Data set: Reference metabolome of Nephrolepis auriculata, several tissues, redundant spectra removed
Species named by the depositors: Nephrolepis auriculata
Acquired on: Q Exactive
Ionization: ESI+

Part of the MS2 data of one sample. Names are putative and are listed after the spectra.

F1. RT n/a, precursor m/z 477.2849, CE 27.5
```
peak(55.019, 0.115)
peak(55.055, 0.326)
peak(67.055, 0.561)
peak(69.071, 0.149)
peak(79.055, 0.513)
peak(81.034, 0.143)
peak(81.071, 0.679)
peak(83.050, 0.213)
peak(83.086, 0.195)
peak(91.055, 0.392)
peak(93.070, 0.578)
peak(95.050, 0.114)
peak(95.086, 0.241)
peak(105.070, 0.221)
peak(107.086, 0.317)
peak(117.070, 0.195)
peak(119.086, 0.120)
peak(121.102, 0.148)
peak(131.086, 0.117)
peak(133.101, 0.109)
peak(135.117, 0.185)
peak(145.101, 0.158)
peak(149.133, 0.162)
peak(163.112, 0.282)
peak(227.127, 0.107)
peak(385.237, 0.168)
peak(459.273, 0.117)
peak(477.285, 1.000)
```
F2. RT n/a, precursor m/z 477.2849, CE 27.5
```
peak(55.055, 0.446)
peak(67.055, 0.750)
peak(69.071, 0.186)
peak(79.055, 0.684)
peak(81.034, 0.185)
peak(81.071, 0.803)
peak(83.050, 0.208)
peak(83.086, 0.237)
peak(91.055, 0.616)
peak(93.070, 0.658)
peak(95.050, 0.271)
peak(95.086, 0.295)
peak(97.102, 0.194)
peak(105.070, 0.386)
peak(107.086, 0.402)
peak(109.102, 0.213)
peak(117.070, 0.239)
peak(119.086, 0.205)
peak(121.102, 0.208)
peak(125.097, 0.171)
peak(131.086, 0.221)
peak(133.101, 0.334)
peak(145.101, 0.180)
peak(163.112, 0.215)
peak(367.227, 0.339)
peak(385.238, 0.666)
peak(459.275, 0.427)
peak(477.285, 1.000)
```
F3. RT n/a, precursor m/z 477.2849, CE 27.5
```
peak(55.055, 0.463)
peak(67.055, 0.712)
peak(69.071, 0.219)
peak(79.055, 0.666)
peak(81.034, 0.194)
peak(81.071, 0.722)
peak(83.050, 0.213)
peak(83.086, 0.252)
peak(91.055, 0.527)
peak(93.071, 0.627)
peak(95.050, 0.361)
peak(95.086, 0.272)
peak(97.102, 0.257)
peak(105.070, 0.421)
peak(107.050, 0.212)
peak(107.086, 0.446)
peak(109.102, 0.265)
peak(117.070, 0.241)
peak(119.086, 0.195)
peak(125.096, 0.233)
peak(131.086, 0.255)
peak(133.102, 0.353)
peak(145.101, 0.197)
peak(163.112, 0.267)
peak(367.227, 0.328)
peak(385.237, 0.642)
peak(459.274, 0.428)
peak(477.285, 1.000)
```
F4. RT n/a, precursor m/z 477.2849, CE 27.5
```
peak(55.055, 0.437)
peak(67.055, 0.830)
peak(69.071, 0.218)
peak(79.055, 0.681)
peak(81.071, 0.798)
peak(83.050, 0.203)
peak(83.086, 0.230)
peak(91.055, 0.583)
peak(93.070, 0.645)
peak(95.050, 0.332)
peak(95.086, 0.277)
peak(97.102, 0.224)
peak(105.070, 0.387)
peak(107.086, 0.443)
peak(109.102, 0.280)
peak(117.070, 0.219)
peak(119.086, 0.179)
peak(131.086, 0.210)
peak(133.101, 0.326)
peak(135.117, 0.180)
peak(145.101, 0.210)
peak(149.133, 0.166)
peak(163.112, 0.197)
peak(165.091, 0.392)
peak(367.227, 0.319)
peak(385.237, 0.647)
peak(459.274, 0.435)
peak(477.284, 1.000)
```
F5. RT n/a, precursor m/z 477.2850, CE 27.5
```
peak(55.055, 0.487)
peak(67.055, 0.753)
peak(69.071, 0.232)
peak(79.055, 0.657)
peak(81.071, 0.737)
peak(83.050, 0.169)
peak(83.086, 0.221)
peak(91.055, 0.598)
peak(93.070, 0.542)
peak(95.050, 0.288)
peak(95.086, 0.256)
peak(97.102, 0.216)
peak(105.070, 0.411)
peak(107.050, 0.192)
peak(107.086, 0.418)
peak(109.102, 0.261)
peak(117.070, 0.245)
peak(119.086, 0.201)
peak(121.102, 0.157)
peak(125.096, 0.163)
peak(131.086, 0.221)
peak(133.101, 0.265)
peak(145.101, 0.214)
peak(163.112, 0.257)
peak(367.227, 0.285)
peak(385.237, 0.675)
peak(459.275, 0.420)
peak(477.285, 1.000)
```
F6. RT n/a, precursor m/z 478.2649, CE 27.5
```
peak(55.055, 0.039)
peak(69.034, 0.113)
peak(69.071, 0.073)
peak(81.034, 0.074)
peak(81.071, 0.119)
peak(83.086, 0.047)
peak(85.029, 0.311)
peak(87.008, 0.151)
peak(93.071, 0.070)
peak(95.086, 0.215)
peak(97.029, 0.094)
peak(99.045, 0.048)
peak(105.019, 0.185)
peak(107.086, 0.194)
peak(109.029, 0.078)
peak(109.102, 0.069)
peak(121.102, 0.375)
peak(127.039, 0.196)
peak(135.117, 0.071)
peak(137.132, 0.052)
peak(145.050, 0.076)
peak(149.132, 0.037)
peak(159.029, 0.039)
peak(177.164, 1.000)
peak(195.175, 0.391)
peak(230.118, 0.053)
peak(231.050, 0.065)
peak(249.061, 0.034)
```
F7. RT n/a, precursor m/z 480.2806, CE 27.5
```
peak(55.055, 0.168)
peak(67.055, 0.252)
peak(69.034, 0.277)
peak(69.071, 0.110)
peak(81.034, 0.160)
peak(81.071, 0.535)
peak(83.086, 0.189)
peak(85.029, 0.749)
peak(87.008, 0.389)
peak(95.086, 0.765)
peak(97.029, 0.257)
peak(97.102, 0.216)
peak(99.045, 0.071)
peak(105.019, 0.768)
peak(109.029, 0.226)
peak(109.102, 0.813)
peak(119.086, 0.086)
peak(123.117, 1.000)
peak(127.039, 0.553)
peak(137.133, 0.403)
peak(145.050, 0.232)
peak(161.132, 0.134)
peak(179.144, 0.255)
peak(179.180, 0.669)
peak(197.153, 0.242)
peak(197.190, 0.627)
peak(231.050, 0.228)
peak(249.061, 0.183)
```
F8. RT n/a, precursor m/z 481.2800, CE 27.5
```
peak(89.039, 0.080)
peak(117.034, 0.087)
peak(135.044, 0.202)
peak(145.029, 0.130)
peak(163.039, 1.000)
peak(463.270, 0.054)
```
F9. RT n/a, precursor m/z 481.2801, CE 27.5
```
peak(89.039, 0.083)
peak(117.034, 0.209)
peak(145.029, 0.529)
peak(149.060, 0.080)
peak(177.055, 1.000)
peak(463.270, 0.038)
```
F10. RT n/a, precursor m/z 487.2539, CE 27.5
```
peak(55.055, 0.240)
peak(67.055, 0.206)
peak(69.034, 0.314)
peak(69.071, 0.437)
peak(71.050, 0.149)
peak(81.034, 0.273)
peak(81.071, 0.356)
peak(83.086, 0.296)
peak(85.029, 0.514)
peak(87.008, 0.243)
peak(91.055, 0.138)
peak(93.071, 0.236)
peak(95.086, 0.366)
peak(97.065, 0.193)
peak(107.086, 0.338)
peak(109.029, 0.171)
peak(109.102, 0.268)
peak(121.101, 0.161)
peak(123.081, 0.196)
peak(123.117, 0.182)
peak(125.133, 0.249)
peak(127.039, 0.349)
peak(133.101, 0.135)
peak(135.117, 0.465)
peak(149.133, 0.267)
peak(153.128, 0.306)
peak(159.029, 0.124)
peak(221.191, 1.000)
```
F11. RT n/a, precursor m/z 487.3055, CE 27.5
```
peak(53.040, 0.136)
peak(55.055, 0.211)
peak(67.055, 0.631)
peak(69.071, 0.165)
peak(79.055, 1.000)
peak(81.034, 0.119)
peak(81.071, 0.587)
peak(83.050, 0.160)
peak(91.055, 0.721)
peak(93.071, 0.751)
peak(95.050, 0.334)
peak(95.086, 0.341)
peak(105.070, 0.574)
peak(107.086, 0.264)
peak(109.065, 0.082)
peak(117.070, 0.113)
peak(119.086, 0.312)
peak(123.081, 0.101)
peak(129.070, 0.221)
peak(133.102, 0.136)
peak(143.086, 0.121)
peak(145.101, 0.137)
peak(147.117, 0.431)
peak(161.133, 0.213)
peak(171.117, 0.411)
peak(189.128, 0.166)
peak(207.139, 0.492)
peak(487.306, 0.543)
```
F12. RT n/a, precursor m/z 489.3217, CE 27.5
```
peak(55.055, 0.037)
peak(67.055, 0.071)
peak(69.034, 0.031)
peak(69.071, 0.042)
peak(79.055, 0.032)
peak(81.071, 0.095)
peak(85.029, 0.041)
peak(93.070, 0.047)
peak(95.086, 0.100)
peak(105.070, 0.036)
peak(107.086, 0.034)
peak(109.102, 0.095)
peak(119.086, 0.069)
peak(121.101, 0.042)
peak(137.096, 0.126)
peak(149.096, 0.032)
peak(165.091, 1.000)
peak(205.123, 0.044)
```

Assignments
F1 (477.2849): Composition C27H41O7+; not identified further.
Peak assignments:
m/z 55.019 C3H3O+
m/z 55.055 C4H7+
m/z 67.055 C5H7+
m/z 69.071 C5H9+
m/z 79.055 C6H7+
m/z 81.034 C5H5O+
m/z 81.071 C6H9+
m/z 83.050 C5H7O+
m/z 83.086 C6H11+
m/z 91.055 C7H7+
m/z 93.070 C7H9+
m/z 95.050 C6H7O+
m/z 95.086 C7H11+
m/z 105.070 C8H9+
m/z 107.086 C8H11+
m/z 117.070 C9H9+
m/z 119.086 C9H11+
m/z 121.102 C9H13+
m/z 131.086 C10H11+
m/z 133.101 C10H13+
m/z 135.117 C10H15+
m/z 145.101 C11H13+
m/z 149.133 C11H17+
m/z 163.112 C11H15O+
m/z 477.285 C27H41O7+ precursor
F2 (477.2849): Composition C27H41O7+; not identified further.
Peak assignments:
m/z 55.055 C4H7+
m/z 67.055 C5H7+
m/z 69.071 C5H9+
m/z 79.055 C6H7+
m/z 81.034 C5H5O+
m/z 81.071 C6H9+
m/z 83.050 C5H7O+
m/z 83.086 C6H11+
m/z 91.055 C7H7+
m/z 93.070 C7H9+
m/z 95.050 C6H7O+
m/z 95.086 C7H11+
m/z 97.102 C7H13+
m/z 105.070 C8H9+
m/z 107.086 C8H11+
m/z 109.102 C8H13+
m/z 117.070 C9H9+
m/z 119.086 C9H11+
m/z 121.102 C9H13+
m/z 125.097 C8H13O+
m/z 131.086 C10H11+
m/z 133.101 C10H13+
m/z 145.101 C11H13+
m/z 163.112 C11H15O+
m/z 367.227 C24H31O3+ (loss of C3H10O4)
m/z 385.238 C24H33O4+ (loss of C3H8O3)
m/z 459.275 C27H39O6+ (loss of H2O)
m/z 477.285 C27H41O7+ precursor
F3 (477.2849): Composition C27H41O7+; not identified further.
Peak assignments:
m/z 55.055 C4H7+
m/z 67.055 C5H7+
m/z 69.071 C5H9+
m/z 79.055 C6H7+
m/z 81.034 C5H5O+
m/z 81.071 C6H9+
m/z 83.050 C5H7O+
m/z 83.086 C6H11+
m/z 91.055 C7H7+
m/z 93.071 C7H9+
m/z 95.050 C6H7O+
m/z 95.086 C7H11+
m/z 97.102 C7H13+
m/z 105.070 C8H9+
m/z 107.050 C7H7O+
m/z 107.086 C8H11+
m/z 109.102 C8H13+
m/z 117.070 C9H9+
m/z 119.086 C9H11+
m/z 125.096 C8H13O+
m/z 131.086 C10H11+
m/z 133.102 C10H13+
m/z 145.101 C11H13+
m/z 163.112 C11H15O+
m/z 367.227 C24H31O3+ (loss of C3H10O4)
m/z 459.274 C27H39O6+ (loss of H2O)
m/z 477.285 C27H41O7+ precursor
F4 (477.2849): Composition C27H41O7+; not identified further.
Peak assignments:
m/z 55.055 C4H7+
m/z 67.055 C5H7+
m/z 69.071 C5H9+
m/z 79.055 C6H7+
m/z 81.071 C6H9+
m/z 83.050 C5H7O+
m/z 83.086 C6H11+
m/z 91.055 C7H7+
m/z 93.070 C7H9+
m/z 95.050 C6H7O+
m/z 95.086 C7H11+
m/z 97.102 C7H13+
m/z 105.070 C8H9+
m/z 107.086 C8H11+
m/z 109.102 C8H13+
m/z 117.070 C9H9+
m/z 119.086 C9H11+
m/z 131.086 C10H11+
m/z 133.101 C10H13+
m/z 135.117 C10H15+
m/z 145.101 C11H13+
m/z 149.133 C11H17+
m/z 163.112 C11H15O+
m/z 165.091 C10H13O2+
m/z 385.237 C24H33O4+ (loss of C3H8O3)
m/z 477.284 C27H41O7+ precursor
F5 (477.2850): Composition C27H41O7+; not identified further.
Peak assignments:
m/z 55.055 C4H7+
m/z 67.055 C5H7+
m/z 69.071 C5H9+
m/z 79.055 C6H7+
m/z 81.071 C6H9+
m/z 83.050 C5H7O+
m/z 83.086 C6H11+
m/z 91.055 C7H7+
m/z 93.070 C7H9+
m/z 95.050 C6H7O+
m/z 95.086 C7H11+
m/z 97.102 C7H13+
m/z 105.070 C8H9+
m/z 107.050 C7H7O+
m/z 107.086 C8H11+
m/z 109.102 C8H13+
m/z 117.070 C9H9+
m/z 119.086 C9H11+
m/z 121.102 C9H13+
m/z 125.096 C8H13O+
m/z 131.086 C10H11+
m/z 133.101 C10H13+
m/z 145.101 C11H13+
m/z 163.112 C11H15O+
m/z 459.275 C27H39O6+ (loss of H2O)
m/z 477.285 C27H41O7+ precursor
F6 (478.2649): Ion C22H40NO10+, likely [M+NH4]+ of C22H36O10; structure open.
Peak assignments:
m/z 69.034 C4H5O+
m/z 69.071 C5H9+
m/z 81.034 C5H5O+
m/z 81.071 C6H9+
m/z 83.086 C6H11+
m/z 85.029 C4H5O2+
m/z 87.008 C3H3O3+
m/z 93.071 C7H9+
m/z 95.086 C7H11+
m/z 97.029 C5H5O2+
m/z 99.045 C5H7O2+
m/z 105.019 C3H5O4+
m/z 107.086 C8H11+
m/z 109.029 C6H5O2+
m/z 109.102 C8H13+
m/z 121.102 C9H13+
m/z 127.039 C6H7O3+
m/z 135.117 C10H15+
m/z 137.132 C10H17+
m/z 145.050 C6H9O4+
m/z 177.164 C13H21+
m/z 195.175 C13H23O+
m/z 230.118 C14H16NO2+
m/z 231.050 C9H11O7+
F7 (480.2806): Ion C22H42NO10+, likely [M+NH4]+ of C22H38O10; structure open.
Peak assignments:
m/z 55.055 C4H7+
m/z 67.055 C5H7+
m/z 69.034 C4H5O+
m/z 69.071 C5H9+
m/z 81.034 C5H5O+
m/z 81.071 C6H9+
m/z 83.086 C6H11+
m/z 85.029 C4H5O2+
m/z 87.008 C3H3O3+
m/z 95.086 C7H11+
m/z 97.029 C5H5O2+
m/z 97.102 C7H13+
m/z 99.045 C5H7O2+
m/z 105.019 C3H5O4+
m/z 109.029 C6H5O2+
m/z 109.102 C8H13+
m/z 119.086 C9H11+
m/z 123.117 C9H15+
m/z 127.039 C6H7O3+
m/z 137.133 C10H17+
m/z 145.050 C6H9O4+
m/z 161.132 C12H17+
m/z 179.144 C12H19O+
m/z 179.180 C13H23+
m/z 197.153 C12H21O2+
m/z 197.190 C13H25O+
m/z 231.050 C9H11O7+
m/z 249.061 C9H13O8+
F8 (481.2800): Best formula C26H40O8 as [M+H]+; not identified further.
Peak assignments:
m/z 89.039 C7H5+
m/z 117.034 C8H5O+
m/z 135.044 C8H7O2+
m/z 145.029 C9H5O2+
m/z 163.039 C9H7O3+
m/z 463.270 C26H39O7+ (loss of H2O)
F9 (481.2801): Formula C26H40O8 ([M+H]+), rings plus double bonds: 7. No structure assigned.
Peak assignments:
m/z 89.039 C7H5+
m/z 117.034 C8H5O+
m/z 145.029 C9H5O2+
m/z 149.060 C9H9O2+
m/z 177.055 C10H9O3+
F10 (487.2539): Composition C24H39O10+; not identified further.
Peak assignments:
m/z 55.055 C4H7+
m/z 67.055 C5H7+
m/z 69.034 C4H5O+
m/z 69.071 C5H9+
m/z 71.050 C4H7O+
m/z 81.034 C5H5O+
m/z 81.071 C6H9+
m/z 83.086 C6H11+
m/z 85.029 C4H5O2+
m/z 87.008 C3H3O3+
m/z 91.055 C7H7+
m/z 93.071 C7H9+
m/z 95.086 C7H11+
m/z 97.065 C6H9O+
m/z 107.086 C8H11+
m/z 109.029 C6H5O2+
m/z 109.102 C8H13+
m/z 121.101 C9H13+
m/z 123.081 C8H11O+
m/z 123.117 C9H15+
m/z 125.133 C9H17+
m/z 127.039 C6H7O3+
m/z 133.101 C10H13+
m/z 135.117 C10H15+
m/z 149.133 C11H17+
m/z 153.128 C10H17O+
m/z 159.029 C6H7O5+
m/z 221.191 C15H25O+
F11 (487.3055): Composition C29H43O6+; not identified further.
Peak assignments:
m/z 53.040 C4H5+
m/z 55.055 C4H7+
m/z 67.055 C5H7+
m/z 69.071 C5H9+
m/z 79.055 C6H7+
m/z 81.034 C5H5O+
m/z 81.071 C6H9+
m/z 83.050 C5H7O+
m/z 91.055 C7H7+
m/z 93.071 C7H9+
m/z 95.050 C6H7O+
m/z 95.086 C7H11+
m/z 105.070 C8H9+
m/z 107.086 C8H11+
m/z 109.065 C7H9O+
m/z 117.070 C9H9+
m/z 119.086 C9H11+
m/z 123.081 C8H11O+
m/z 129.070 C10H9+
m/z 133.102 C10H13+
m/z 143.086 C11H11+
m/z 145.101 C11H13+
m/z 147.117 C11H15+
m/z 161.133 C12H17+
m/z 171.117 C13H15+
m/z 189.128 C13H17O+
m/z 207.139 C13H19O2+
m/z 487.306 C29H43O6+ precursor
F12 (489.3217): Composition C29H45O6+; not identified further.
Peak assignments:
m/z 67.055 C5H7+
m/z 69.071 C5H9+
m/z 81.071 C6H9+
m/z 85.029 C4H5O2+
m/z 93.070 C7H9+
m/z 95.086 C7H11+
m/z 109.102 C8H13+
m/z 119.086 C9H11+
m/z 121.101 C9H13+
m/z 137.096 C9H13O+
m/z 165.091 C10H13O2+
m/z 205.123 C13H17O2+
